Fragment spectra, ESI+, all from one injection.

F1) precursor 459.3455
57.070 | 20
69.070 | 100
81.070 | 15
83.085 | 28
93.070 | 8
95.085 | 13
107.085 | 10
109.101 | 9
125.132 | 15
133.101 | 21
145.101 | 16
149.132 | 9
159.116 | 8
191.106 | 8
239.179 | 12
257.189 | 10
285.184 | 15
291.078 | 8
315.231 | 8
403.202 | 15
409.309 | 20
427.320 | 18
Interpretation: The ion is C29H47O4+. Retention time: 522 s.
Peaks:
57.070 C4H9+
69.070 C5H9+
81.070 C6H9+
83.085 C6H11+
93.070 C7H9+
95.085 C7H11+
107.085 C8H11+
109.101 C8H13+
125.132 C9H17+
133.101 C10H13+
145.101 C11H13+
149.132 C11H17+
159.116 C12H15+
191.106 C12H15O2+
239.179 C18H23+
257.189 C18H25O+
285.184 C19H25O2+
315.231 C21H31O2+
409.309 C28H41O2+ (loss of CH6O2)
427.320 C28H43O3+ (loss of CH4O)

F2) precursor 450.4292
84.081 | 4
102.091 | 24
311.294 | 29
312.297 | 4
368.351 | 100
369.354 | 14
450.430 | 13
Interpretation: The ion is C29H56NO2+. Retention time: 521 s.
Peaks:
84.081 C5H10N+
102.091 C5H12NO+
311.294 C20H39O2+
368.351 C23H46NO2+ (loss of C6H10)
450.430 precursor

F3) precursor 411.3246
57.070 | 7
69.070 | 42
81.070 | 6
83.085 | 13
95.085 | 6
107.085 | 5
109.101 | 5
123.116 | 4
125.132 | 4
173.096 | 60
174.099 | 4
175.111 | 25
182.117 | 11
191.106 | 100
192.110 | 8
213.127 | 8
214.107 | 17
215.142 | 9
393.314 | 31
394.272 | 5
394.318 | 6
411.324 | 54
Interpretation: The ion is C28H43O2+. Retention time: 512 s.
Peaks:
57.070 C4H9+
69.070 C5H9+
81.070 C6H9+
83.085 C6H11+
95.085 C7H11+
107.085 C8H11+
109.101 C8H13+
173.096 C12H13O+
175.111 C12H15O+
191.106 C12H15O2+
213.127 C15H17O+
215.142 C15H19O+
393.314 C28H41O+ (loss of H2O)
411.324 precursor

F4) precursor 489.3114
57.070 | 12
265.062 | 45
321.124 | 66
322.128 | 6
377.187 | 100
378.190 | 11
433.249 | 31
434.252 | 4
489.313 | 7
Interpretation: Ion C29H46O4P+, likely [M+H]+ of C29H45O4P; structure open. Class: Organic phosphoric acids and derivatives. Retention time: 566 s.
Chance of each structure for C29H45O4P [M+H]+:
bis(2,4-ditert-butylphenyl) methyl phosphate, COP(=O)(Oc1ccc(C(C)(C)C)cc1C(C)(C)C)Oc1ccc(C(C)(C)C)cc1C(C)(C)C (30%)
Cc1cc(C(C)(C)C)c(OP(=O)(O)Oc2ccc(C(C)(C)C)cc2C(C)(C)C)c(C(C)(C)C)c1 (in silico) (8%)
not listed (62%)
Peaks:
57.070 C4H9+
265.062 C13H14O4P+
321.124 C17H22O4P+
377.187 C21H30O4P+
433.249 C25H38O4P+ (loss of C4H8)
489.313 precursor

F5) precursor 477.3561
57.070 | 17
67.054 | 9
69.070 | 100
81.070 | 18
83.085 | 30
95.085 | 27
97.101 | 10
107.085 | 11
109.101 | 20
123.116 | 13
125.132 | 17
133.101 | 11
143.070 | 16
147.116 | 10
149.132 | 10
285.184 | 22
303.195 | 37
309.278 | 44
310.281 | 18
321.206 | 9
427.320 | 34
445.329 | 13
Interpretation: The ion is C29H49O5+. Class: Steroids and steroid derivatives. Retention time: 517 s.
Peaks:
57.070 C4H9+
67.054 C5H7+
69.070 C5H9+
81.070 C6H9+
83.085 C6H11+
95.085 C7H11+
97.101 C7H13+
107.085 C8H11+
109.101 C8H13+
123.116 C9H15+
125.132 C9H17+
133.101 C10H13+
143.070 C7H11O3+
147.116 C11H15+
149.132 C11H17+
303.195 C19H27O3+
309.278 C20H37O2+
321.206 C19H29O4+
427.320 C28H43O3+ (loss of CH6O2)
445.329 C28H45O4+ (loss of CH4O)

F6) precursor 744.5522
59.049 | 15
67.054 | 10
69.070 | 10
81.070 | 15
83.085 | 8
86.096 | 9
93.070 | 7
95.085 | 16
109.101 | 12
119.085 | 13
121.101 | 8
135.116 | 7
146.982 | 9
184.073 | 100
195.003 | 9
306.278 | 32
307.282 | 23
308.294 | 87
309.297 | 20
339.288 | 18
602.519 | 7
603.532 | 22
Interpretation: The ion is C41H79NO8P+. Class: Glycerophospholipids. Retention time: 562 s.
Peaks:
59.049 C3H7O+
67.054 C5H7+
69.070 C5H9+
81.070 C6H9+
83.085 C6H11+
86.096 C5H12N+
93.070 C7H9+
95.085 C7H11+
109.101 C8H13+
119.085 C9H11+
135.116 C10H15+
184.073 C5H15NO4P+
306.278 C20H36NO+
308.294 C20H38NO+
339.288 C21H39O3+
603.532 C39H71O4+

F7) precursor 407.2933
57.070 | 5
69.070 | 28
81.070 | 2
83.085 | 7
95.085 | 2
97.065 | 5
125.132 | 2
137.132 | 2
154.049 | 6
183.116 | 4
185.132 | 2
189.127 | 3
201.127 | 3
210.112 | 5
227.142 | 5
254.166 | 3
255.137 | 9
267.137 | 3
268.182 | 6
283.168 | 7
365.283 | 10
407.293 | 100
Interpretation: The ion is C28H39O2+. Another ion of the same compound would help confirm this. Retention time: 517 s.
Peaks:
57.070 C4H9+
69.070 C5H9+
81.070 C6H9+
83.085 C6H11+
95.085 C7H11+
97.065 C6H9O+
125.132 C9H17+
137.132 C10H17+
183.116 C14H15+
185.132 C14H17+
189.127 C13H17O+
201.127 C14H17O+
227.142 C16H19O+
254.166 C18H22O+•
255.137 C17H19O2+
267.137 C18H19O2+
268.182 C19H24O+•
283.168 C19H23O2+
365.283 C26H37O+ (loss of C2H2O)
407.293 precursor

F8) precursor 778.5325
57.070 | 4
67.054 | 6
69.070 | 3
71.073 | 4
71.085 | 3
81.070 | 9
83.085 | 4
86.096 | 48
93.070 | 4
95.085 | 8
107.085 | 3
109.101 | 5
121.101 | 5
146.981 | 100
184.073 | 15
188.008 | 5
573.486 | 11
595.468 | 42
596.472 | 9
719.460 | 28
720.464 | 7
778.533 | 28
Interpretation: Ion C42H78NNaO8P+, likely [M+Na]+ of C42H78NO8P; structure open. Class: Glycerophospholipids. Retention time: 544 s.
Peaks:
57.070 C4H9+
67.054 C5H7+
81.070 C6H9+
86.096 C5H12N+
93.070 C7H9+
95.085 C7H11+
109.101 C8H13+
146.981 C2H5NaO4P+
188.008 C4H8NNaO4P+
573.486 C37H65O4+
719.460 C39H69NaO8P+ (loss of C3H9N)
778.533 precursor

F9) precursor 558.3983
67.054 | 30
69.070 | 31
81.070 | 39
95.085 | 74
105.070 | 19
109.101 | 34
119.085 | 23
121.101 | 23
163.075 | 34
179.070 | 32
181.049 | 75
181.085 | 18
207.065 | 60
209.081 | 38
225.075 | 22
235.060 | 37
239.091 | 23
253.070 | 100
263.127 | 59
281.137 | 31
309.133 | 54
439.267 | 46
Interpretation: Ion C30H56NO8+, likely [M+NH4]+ of C30H52O8; structure open. Class: Carboxylic acids and derivatives. Retention time: 524 s.
Peaks:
67.054 C5H7+
69.070 C5H9+
81.070 C6H9+
95.085 C7H11+
105.070 C8H9+
109.101 C8H13+
119.085 C9H11+
163.075 C10H11O2+
179.070 C10H11O3+
181.049 C9H9O4+
181.085 C10H13O3+
207.065 C11H11O4+
209.081 C11H13O4+
225.075 C11H13O5+
235.060 C12H11O5+
239.091 C12H15O5+
253.070 C12H13O6+
263.127 C15H19O4+
281.137 C15H21O5+

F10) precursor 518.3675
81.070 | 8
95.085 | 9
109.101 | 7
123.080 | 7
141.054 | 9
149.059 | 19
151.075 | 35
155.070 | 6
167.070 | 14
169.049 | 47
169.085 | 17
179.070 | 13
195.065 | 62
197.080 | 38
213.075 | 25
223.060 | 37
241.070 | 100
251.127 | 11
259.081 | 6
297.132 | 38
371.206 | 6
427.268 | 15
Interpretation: Ion C27H52NO8+, likely [M+NH4]+ of C27H48O8; structure open. Retention time: 513 s.
Peaks:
81.070 C6H9+
95.085 C7H11+
109.101 C8H13+
123.080 C8H11O+
141.054 C7H9O3+
149.059 C9H9O2+
151.075 C9H11O2+
155.070 C8H11O3+
167.070 C9H11O3+
169.049 C8H9O4+
169.085 C9H13O3+
179.070 C10H11O3+
195.065 C10H11O4+
197.080 C10H13O4+
213.075 C10H13O5+
223.060 C11H11O5+
241.070 C11H13O6+
251.127 C14H19O4+
259.081 C11H15O7+

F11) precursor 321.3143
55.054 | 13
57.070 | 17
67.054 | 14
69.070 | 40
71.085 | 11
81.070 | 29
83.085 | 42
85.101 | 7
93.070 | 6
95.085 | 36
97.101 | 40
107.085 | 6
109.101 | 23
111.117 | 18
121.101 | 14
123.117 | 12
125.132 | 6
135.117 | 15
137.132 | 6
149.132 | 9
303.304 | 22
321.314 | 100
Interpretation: The ion is C22H41O+. Class: Fatty Acyls. Retention time: 557 s.
Peaks:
55.054 C4H7+
57.070 C4H9+
67.054 C5H7+
69.070 C5H9+
71.085 C5H11+
81.070 C6H9+
83.085 C6H11+
85.101 C6H13+
93.070 C7H9+
95.085 C7H11+
97.101 C7H13+
107.085 C8H11+
109.101 C8H13+
111.117 C8H15+
123.117 C9H15+
125.132 C9H17+
135.117 C10H15+
137.132 C10H17+
149.132 C11H17+
303.304 C22H39+ (loss of H2O)
321.314 precursor

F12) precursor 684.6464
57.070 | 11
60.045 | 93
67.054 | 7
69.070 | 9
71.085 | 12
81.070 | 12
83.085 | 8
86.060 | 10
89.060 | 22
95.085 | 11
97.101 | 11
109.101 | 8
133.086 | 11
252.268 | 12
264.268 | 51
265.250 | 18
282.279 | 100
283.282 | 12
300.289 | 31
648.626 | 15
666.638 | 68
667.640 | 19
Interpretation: The ion is C42H86NO5+. Class: Sphingolipids. Retention time: 560 s.
Peaks:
57.070 C4H9+
60.045 C2H6NO+
67.054 C5H7+
69.070 C5H9+
71.085 C5H11+
81.070 C6H9+
83.085 C6H11+
86.060 C4H8NO+
95.085 C7H11+
97.101 C7H13+
109.101 C8H13+
252.268 C17H34N+
264.268 C18H34N+
282.279 C18H36NO+
300.289 C18H38NO2+
648.626 C42H82NO3+ (loss of 2 H2O)
666.638 C42H84NO4+ (loss of H2O)

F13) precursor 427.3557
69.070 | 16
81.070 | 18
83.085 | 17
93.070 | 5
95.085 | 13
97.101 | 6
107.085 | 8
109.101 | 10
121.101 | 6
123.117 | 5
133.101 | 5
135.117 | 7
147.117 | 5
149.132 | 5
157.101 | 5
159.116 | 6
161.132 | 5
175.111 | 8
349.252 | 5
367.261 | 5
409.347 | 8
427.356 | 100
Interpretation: Ion C29H47O2+, likely [M+H]+ of C29H46O2; structure open. Class: Steroids and steroid derivatives. Retention time: 545 s.
Peaks:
69.070 C5H9+
81.070 C6H9+
83.085 C6H11+
93.070 C7H9+
95.085 C7H11+
97.101 C7H13+
107.085 C8H11+
109.101 C8H13+
123.117 C9H15+
133.101 C10H13+
135.117 C10H15+
147.117 C11H15+
149.132 C11H17+
157.101 C12H13+
159.116 C12H15+
161.132 C12H17+
175.111 C12H15O+
409.347 C29H45O+ (loss of H2O)
427.356 precursor

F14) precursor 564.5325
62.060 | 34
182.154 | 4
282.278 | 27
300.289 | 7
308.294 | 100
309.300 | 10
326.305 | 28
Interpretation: Ion C36H70NO3+, likely [M+H]+ of C36H69NO3; structure open. Class: Fatty Acyls. Retention time: 554 s.
Chance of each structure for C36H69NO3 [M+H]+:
N-hexadecanoyl-N-(2-hydroxyethyl)octadec-9-enamide, CCCCCCCCC=CCCCCCCCC(=O)N(CCO)C(=O)CCCCCCCCCCCCCCC (19%)
CCCCCCCCC=CCCCCCCCC(=O)NCCOC(=O)CCCCCCCCCCCCCCC (in silico) (10%)
CCCCCCCCC=CCCCCCCCC(=O)OCCNC(=O)CCCCCCCCCCCCCCC (in silico) (7%)
not listed (64%)
Peaks:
62.060 C2H8NO+
182.154 C11H20NO+
282.278 C18H36NO+
300.289 C18H38NO2+
308.294 C20H38NO+
326.305 C20H40NO2+

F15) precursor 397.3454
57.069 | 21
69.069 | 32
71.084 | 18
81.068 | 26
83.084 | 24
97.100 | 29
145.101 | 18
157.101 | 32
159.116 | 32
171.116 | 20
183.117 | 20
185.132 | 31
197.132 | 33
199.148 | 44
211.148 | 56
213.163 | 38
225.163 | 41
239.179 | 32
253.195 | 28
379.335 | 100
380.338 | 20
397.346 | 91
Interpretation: The ion is C28H45O+. Class: Steroids and steroid derivatives. Retention time: 547 s.
Peaks:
57.069 C4H9+
145.101 C11H13+
157.101 C12H13+
159.116 C12H15+
171.116 C13H15+
183.117 C14H15+
185.132 C14H17+
197.132 C15H17+
199.148 C15H19+
211.148 C16H19+
213.163 C16H21+
225.163 C17H21+
239.179 C18H23+
253.195 C19H25+
379.335 C28H43+ (loss of H2O)
397.346 precursor

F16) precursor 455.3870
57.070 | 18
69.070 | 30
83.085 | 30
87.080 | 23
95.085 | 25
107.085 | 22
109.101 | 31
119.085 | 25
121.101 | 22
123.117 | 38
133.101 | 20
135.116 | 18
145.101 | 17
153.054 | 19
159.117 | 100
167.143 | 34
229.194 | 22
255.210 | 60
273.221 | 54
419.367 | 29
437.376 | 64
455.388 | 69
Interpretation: The ion is C31H51O2+. Retention time: 549 s.
Peaks:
57.070 C4H9+
69.070 C5H9+
83.085 C6H11+
87.080 C5H11O+
95.085 C7H11+
107.085 C8H11+
109.101 C8H13+
119.085 C9H11+
123.117 C9H15+
133.101 C10H13+
135.116 C10H15+
145.101 C11H13+
159.117 C12H15+
167.143 C11H19O+
229.194 C17H25+
255.210 C19H27+
273.221 C19H29O+
419.367 C31H47+ (loss of 2 H2O)
437.376 C31H49O+ (loss of H2O)
455.388 precursor

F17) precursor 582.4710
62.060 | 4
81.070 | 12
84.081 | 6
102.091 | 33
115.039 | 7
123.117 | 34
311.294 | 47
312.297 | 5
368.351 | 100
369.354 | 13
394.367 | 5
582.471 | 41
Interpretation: The ion is C34H64NO6+. Retention time: 521 s.
Peaks:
62.060 C2H8NO+
81.070 C6H9+
84.081 C5H10N+
102.091 C5H12NO+
115.039 C5H7O3+
123.117 C9H15+
311.294 C20H39O2+
368.351 C23H46NO2+
394.367 C25H48NO2+
582.471 precursor

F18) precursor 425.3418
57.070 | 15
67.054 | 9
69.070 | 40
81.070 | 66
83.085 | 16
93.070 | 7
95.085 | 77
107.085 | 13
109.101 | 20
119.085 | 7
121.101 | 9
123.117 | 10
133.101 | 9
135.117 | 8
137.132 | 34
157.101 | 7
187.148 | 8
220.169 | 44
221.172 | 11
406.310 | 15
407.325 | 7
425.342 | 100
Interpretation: The ion is C29H45O2+. Retention time: 530 s.
Peaks:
57.070 C4H9+
67.054 C5H7+
69.070 C5H9+
81.070 C6H9+
83.085 C6H11+
93.070 C7H9+
95.085 C7H11+
107.085 C8H11+
109.101 C8H13+
119.085 C9H11+
123.117 C9H15+
133.101 C10H13+
135.117 C10H15+
137.132 C10H17+
157.101 C12H13+
187.148 C14H19+
425.342 precursor

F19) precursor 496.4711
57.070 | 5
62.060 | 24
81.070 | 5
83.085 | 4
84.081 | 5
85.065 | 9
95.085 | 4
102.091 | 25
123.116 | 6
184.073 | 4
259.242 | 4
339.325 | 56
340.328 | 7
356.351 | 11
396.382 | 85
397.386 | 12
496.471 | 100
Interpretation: Ion C31H62NO3+, likely [M+H]+ of C31H61NO3; structure open. Retention time: 536 s.
Chance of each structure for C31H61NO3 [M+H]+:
CCCCCCCCCCCCCCCCCCCC(=O)OCCN1C(C)(C)CC(O)CC1(C)C (in silico) (15%)
not listed (85%)
Peaks:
57.070 C4H9+
62.060 C2H8NO+
81.070 C6H9+
83.085 C6H11+
84.081 C5H10N+
85.065 C5H9O+
95.085 C7H11+
102.091 C5H12NO+
123.116 C9H15+
259.242 C19H31+
339.325 C22H43O2+
356.351 C22H46NO2+
396.382 C25H50NO2+
496.471 precursor

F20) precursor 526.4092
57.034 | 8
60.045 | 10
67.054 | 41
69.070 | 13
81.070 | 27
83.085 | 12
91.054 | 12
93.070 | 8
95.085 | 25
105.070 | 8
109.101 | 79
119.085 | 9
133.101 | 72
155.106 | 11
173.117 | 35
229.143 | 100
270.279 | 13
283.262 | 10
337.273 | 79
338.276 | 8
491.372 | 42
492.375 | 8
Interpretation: The ion is C30H56NO6+. Retention time: 529 s.
Peaks:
57.034 C3H5O+
67.054 C5H7+
69.070 C5H9+
81.070 C6H9+
83.085 C6H11+
91.054 C7H7+
93.070 C7H9+
95.085 C7H11+
105.070 C8H9+
109.101 C8H13+
119.085 C9H11+
133.101 C10H13+
155.106 C9H15O2+
173.117 C9H17O3+
229.143 C12H21O4+
270.279 C17H36NO+
283.262 C18H35O2+
337.273 C21H37O3+
491.372 C30H51O5+ (loss of H2O + NH3)

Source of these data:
Organism: Alternaria
MS platform: Q Exactive
Study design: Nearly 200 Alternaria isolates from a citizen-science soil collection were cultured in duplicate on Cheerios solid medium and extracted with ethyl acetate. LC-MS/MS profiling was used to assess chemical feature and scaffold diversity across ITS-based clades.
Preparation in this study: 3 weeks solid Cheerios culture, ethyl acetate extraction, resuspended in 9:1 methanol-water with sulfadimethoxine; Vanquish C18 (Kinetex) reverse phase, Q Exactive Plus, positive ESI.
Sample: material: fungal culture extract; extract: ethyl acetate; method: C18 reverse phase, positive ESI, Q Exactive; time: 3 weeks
Project: Chemical and Genetic Fungal Diversity
Tags: LCMS, ALTERNARIA
